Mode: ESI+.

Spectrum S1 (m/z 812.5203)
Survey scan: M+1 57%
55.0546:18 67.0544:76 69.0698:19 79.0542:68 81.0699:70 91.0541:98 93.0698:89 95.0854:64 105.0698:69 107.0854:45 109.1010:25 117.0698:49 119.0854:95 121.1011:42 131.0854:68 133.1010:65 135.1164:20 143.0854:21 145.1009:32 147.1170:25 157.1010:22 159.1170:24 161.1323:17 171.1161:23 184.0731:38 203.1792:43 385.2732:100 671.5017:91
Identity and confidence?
Composition C47H75NO8P+; not identified further. Confidence 1.00. tR 14.6 min. Collision energy 27.5.
Peaks: 55.0546 C4H7+; 67.0544 C5H7+; 69.0698 C5H9+; 79.0542 C6H7+; 81.0699 C6H9+; 91.0541 C7H7+; 93.0698 C7H9+; 95.0854 C7H11+; 105.0698 C8H9+; 107.0854 C8H11+; 109.1010 C8H13+; 117.0698 C9H9+; 119.0854 C9H11+; 121.1011 C9H13+; 131.0854 C10H11+; 133.1010 C10H13+; 135.1164 C10H15+; 143.0854 C11H11+; 145.1009 C11H13+; 147.1170 C11H15+; 157.1010 C12H13+; 159.1170 C12H15+; 161.1323 C12H17+; 171.1161 C13H15+; 203.1792 C15H23+; 385.2732 C25H37O3+; 671.5017 C45H67O4+

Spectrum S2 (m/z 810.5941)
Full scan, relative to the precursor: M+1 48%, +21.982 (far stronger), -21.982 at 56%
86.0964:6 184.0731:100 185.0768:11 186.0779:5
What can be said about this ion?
No confident match or formula. tR 14.6 min. Collision energy 27.5.

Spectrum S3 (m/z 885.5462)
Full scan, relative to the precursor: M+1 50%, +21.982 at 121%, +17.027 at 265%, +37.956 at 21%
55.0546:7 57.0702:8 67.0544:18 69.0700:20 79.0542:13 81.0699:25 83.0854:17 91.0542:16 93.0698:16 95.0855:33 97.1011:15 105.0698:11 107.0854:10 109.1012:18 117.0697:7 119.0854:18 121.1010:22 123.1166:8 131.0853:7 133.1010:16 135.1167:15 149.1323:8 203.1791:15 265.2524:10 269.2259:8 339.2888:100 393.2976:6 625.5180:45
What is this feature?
Likely formula C47H81O13P ([M+H]+, ion C47H82O13P+). Likely class: Glycerophospholipids. Confidence 0.99. tR 14.6 min. Collision energy 27.5.
Peaks: 55.0546 C4H7+; 57.0702 C4H9+; 67.0544 C5H7+; 69.0700 C5H9+; 79.0542 C6H7+; 81.0699 C6H9+; 83.0854 C6H11+; 91.0542 C7H7+; 93.0698 C7H9+; 95.0855 C7H11+; 97.1011 C7H13+; 105.0698 C8H9+; 107.0854 C8H11+; 109.1012 C8H13+; 117.0697 C9H9+; 119.0854 C9H11+; 121.1010 C9H13+; 123.1166 C9H15+; 131.0853 C10H11+; 133.1010 C10H13+; 135.1167 C10H15+; 149.1323 C11H17+; 203.1791 C15H23+; 265.2524 C18H33O+; 269.2259 C20H29+; 339.2888 C21H39O3+

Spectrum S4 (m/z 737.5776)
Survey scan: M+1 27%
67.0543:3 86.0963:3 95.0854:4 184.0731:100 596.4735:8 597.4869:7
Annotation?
Unknown. tR 14.5 min. Collision energy 27.5.

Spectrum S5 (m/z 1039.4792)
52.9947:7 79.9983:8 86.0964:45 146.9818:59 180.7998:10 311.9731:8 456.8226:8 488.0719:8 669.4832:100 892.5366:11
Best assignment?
No confident match or formula. tR 14.3 min. Collision energy 27.5.

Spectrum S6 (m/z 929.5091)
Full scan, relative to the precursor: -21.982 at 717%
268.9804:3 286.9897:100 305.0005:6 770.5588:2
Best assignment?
Unknown. tR 14.4 min. Collision energy 27.5.

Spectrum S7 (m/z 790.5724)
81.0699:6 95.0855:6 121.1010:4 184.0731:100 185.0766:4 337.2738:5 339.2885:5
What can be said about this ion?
ether phosphatidylcholine; PC O-38:7; C46H80NO7P; [M+H]+. tR 14.6 min. Collision energy 27.5.
Peaks: 81.0699 C6H9+; 95.0855 C7H11+; 337.2738 C21H37O3+; 339.2885 C21H39O3+

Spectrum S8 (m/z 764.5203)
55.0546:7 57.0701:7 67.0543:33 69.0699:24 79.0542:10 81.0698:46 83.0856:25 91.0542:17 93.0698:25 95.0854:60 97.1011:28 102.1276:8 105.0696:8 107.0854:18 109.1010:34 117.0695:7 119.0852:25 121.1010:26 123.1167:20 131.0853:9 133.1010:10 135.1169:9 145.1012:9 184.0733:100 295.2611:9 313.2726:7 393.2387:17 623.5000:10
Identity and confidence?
Composition C43H75NO8P+; not identified further. Likely class: Glycerophospholipids. Confidence 0.95. tR 14.4 min. Collision energy 27.5.
Peaks: 55.0546 C4H7+; 57.0701 C4H9+; 67.0543 C5H7+; 69.0699 C5H9+; 79.0542 C6H7+; 81.0698 C6H9+; 83.0856 C6H11+; 91.0542 C7H7+; 93.0698 C7H9+; 95.0854 C7H11+; 97.1011 C7H13+; 102.1276 C6H16N+; 105.0696 C8H9+; 107.0854 C8H11+; 109.1010 C8H13+; 117.0695 C9H9+; 119.0852 C9H11+; 121.1010 C9H13+; 123.1167 C9H15+; 131.0853 C10H11+; 133.1010 C10H13+; 135.1169 C10H15+; 145.1012 C11H13+; 313.2726 C19H37O3+; 393.2387 C19H38O6P+

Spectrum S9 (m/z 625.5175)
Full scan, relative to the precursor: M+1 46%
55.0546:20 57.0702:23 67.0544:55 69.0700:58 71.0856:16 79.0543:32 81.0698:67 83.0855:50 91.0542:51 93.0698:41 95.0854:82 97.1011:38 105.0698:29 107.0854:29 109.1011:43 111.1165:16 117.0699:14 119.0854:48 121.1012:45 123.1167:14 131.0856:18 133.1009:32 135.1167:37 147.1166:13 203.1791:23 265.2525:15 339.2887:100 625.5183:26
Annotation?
Composition C41H69O4+; not identified further. Confidence 0.98. Possibly an in-source product of S3. tR 14.5 min. Collision energy 27.5.
Peaks: 55.0546 C4H7+; 57.0702 C4H9+; 67.0544 C5H7+; 69.0700 C5H9+; 71.0856 C5H11+; 79.0543 C6H7+; 81.0698 C6H9+; 83.0855 C6H11+; 91.0542 C7H7+; 93.0698 C7H9+; 95.0854 C7H11+; 97.1011 C7H13+; 105.0698 C8H9+; 107.0854 C8H11+; 109.1011 C8H13+; 111.1165 C8H15+; 117.0699 C9H9+; 119.0854 C9H11+; 121.1012 C9H13+; 123.1167 C9H15+; 131.0856 C10H11+; 133.1009 C10H13+; 135.1167 C10H15+; 147.1166 C11H15+; 203.1791 C15H23+; 265.2525 C18H33O+; 339.2887 C21H39O3+; 625.5183 precursor

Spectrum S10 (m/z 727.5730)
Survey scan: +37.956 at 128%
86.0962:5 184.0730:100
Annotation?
SM 36:3;O2, C41H79N2O6P, [M+H]+; sphingomyelin by its class-specific fragments. tR 14.4 min. Collision energy 27.5.
Peaks: 86.0962 C5H12N+

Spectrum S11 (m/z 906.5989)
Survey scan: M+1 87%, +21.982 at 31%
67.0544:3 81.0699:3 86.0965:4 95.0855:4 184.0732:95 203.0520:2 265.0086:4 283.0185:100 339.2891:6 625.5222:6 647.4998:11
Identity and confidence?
Fragments are those of a phosphatidylcholine. Mass fits PC 46:12, C54H84NO8P, as [M+H]+. tR 14.5 min. Collision energy 27.5.
Peaks: 86.0965 C5H12N+; 339.2891 C21H39O3+; 647.4998 C36H72O7P+

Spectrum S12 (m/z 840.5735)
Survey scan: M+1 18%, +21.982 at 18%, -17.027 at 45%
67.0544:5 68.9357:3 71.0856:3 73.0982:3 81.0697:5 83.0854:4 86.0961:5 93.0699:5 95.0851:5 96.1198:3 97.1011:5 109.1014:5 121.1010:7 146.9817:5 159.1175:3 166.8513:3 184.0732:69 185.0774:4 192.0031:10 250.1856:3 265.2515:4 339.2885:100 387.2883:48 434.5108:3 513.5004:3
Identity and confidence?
[M+H]+ of PS 40:4, C46H82NO10P. Confidence 0.95. tR 14.6 min. Collision energy 27.5.
Peaks: 67.0544 C5H7+; 81.0697 C6H9+; 83.0854 C6H11+; 86.0961 C5H12N+; 93.0699 C7H9+; 95.0851 C7H11+; 97.1011 C7H13+; 109.1014 C8H13+; 121.1010 C9H13+; 265.2515 C18H33O+; 339.2885 C21H39O3+; 387.2883 C25H39O3+

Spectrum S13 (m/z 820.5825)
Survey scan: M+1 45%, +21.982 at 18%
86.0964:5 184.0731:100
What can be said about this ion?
Likely formula C47H82NO8P ([M+H]+, ion C47H83NO8P+). Confidence 0.97. tR 14.5 min. Collision energy 27.5.
Peaks: 86.0964 C5H12N+

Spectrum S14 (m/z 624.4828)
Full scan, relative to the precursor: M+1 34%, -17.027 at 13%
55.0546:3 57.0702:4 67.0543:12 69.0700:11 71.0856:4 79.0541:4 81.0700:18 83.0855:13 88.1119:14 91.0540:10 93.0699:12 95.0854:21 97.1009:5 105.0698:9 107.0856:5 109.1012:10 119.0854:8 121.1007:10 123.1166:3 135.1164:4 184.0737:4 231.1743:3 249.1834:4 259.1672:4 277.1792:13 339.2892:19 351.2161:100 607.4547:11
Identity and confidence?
Composition C36H66NO7+; not identified further. Confidence 0.91. tR 14.6 min. Collision energy 27.5.
Peaks: 57.0702 C4H9+; 67.0543 C5H7+; 69.0700 C5H9+; 71.0856 C5H11+; 79.0541 C6H7+; 81.0700 C6H9+; 83.0855 C6H11+; 91.0540 C7H7+; 93.0699 C7H9+; 95.0854 C7H11+; 97.1009 C7H13+; 105.0698 C8H9+; 107.0856 C8H11+; 109.1012 C8H13+; 119.0854 C9H11+; 121.1007 C9H13+; 135.1164 C10H15+; 277.1792 C17H25O3+; 339.2892 C21H39O3+; 351.2161 C20H31O5+; 607.4547 C36H63O7+ loss of NH3

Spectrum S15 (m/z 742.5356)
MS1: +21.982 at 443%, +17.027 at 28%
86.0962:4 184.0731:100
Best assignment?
Composition C41H77NO8P+; not identified further. Confidence 0.92. tR 14.5 min. Collision energy 27.5.
Peaks: 86.0962 C5H12N+

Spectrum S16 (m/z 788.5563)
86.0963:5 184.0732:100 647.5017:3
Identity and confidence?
ether phosphatidylcholine; PC O-38:8; C46H78NO7P; [M+H]+. tR 14.4 min. Collision energy 27.5.
Peaks: 86.0963 C5H12N+

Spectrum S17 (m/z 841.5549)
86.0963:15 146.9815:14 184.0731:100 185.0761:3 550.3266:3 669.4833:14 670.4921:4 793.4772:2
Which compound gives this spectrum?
Not annotated. tR 14.3 min. Collision energy 27.5.

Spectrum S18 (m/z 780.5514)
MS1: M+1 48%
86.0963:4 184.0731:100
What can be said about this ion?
Likely formula C44H78NO8P ([M+H]+, ion C44H79NO8P+). Confidence 1.00. tR 14.5 min. Collision energy 27.5.

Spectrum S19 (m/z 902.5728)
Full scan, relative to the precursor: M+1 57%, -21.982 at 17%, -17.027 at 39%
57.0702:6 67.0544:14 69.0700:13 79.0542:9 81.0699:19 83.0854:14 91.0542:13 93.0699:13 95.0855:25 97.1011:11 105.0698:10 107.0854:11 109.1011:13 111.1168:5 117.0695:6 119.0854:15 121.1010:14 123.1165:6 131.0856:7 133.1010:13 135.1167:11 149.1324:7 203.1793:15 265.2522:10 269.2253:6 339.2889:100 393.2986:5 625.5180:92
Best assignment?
phosphatidylinositol; PI 38:5; C47H81O13P; [M+NH4]+. tR 14.5 min. Collision energy 27.5.
Peaks: 57.0702 C4H9+; 67.0544 C5H7+; 69.0700 C5H9+; 79.0542 C6H7+; 81.0699 C6H9+; 83.0854 C6H11+; 91.0542 C7H7+; 93.0699 C7H9+; 95.0855 C7H11+; 97.1011 C7H13+; 105.0698 C8H9+; 107.0854 C8H11+; 109.1011 C8H13+; 111.1168 C8H15+; 117.0695 C9H9+; 119.0854 C9H11+; 121.1010 C9H13+; 123.1165 C9H15+; 131.0856 C10H11+; 133.1010 C10H13+; 135.1167 C10H15+; 149.1324 C11H17+; 203.1793 C15H23+; 265.2522 C18H33O+; 269.2253 C20H29+; 339.2889 C21H39O3+; 393.2986 C24H41O4+

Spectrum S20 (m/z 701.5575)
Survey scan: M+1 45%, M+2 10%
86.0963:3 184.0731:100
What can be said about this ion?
Likely formula C39H77N2O6P ([M+H]+, ion C39H78N2O6P+). Confidence 1.00. tR 14.6 min. Collision energy 27.5.

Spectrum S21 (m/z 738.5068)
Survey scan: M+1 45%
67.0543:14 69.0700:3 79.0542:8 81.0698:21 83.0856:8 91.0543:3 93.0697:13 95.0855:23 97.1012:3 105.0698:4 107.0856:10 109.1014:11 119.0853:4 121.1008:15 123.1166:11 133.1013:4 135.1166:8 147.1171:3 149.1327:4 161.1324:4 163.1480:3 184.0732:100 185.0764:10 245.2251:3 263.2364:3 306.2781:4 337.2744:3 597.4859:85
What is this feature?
Composition C41H73NO8P+; not identified further. Confidence 0.99. tR 14.5 min. Collision energy 27.5.
Peaks: 67.0543 C5H7+; 79.0542 C6H7+; 81.0698 C6H9+; 83.0856 C6H11+; 93.0697 C7H9+; 95.0855 C7H11+; 107.0856 C8H11+; 109.1014 C8H13+; 121.1008 C9H13+; 123.1166 C9H15+; 133.1013 C10H13+; 135.1166 C10H15+; 161.1324 C12H17+

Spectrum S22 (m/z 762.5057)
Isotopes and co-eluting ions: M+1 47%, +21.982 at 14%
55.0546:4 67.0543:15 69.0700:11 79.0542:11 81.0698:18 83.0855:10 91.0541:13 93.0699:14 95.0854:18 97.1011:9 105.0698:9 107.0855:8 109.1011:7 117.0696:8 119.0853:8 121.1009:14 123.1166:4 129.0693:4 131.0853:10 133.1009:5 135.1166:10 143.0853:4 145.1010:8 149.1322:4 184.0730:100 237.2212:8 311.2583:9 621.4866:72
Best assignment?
Composition C43H73NO8P+; not identified further. Likely class: Glycerophospholipids. Confidence 1.00. tR 14.5 min. Collision energy 27.5.
Peaks: 67.0543 C5H7+; 69.0700 C5H9+; 79.0542 C6H7+; 81.0698 C6H9+; 83.0855 C6H11+; 91.0541 C7H7+; 93.0699 C7H9+; 95.0854 C7H11+; 97.1011 C7H13+; 105.0698 C8H9+; 107.0855 C8H11+; 109.1011 C8H13+; 117.0696 C9H9+; 119.0853 C9H11+; 121.1009 C9H13+; 123.1166 C9H15+; 129.0693 C10H9+; 131.0853 C10H11+; 133.1009 C10H13+; 135.1166 C10H15+; 145.1010 C11H13+; 149.1322 C11H17+; 237.2212 C16H29O+; 311.2583 C19H35O3+; 621.4866 C41H65O4+

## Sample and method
Acquired on: Thermo Q Exactive Orbitrap
Method: positive mode
Run type: pooled QC
Sample metadata: chromatography: Reversed phase; Imtakt Cadenza CD-C18 (150 x 2.1mm, 3um); material: Heart; genotype: WT
Project: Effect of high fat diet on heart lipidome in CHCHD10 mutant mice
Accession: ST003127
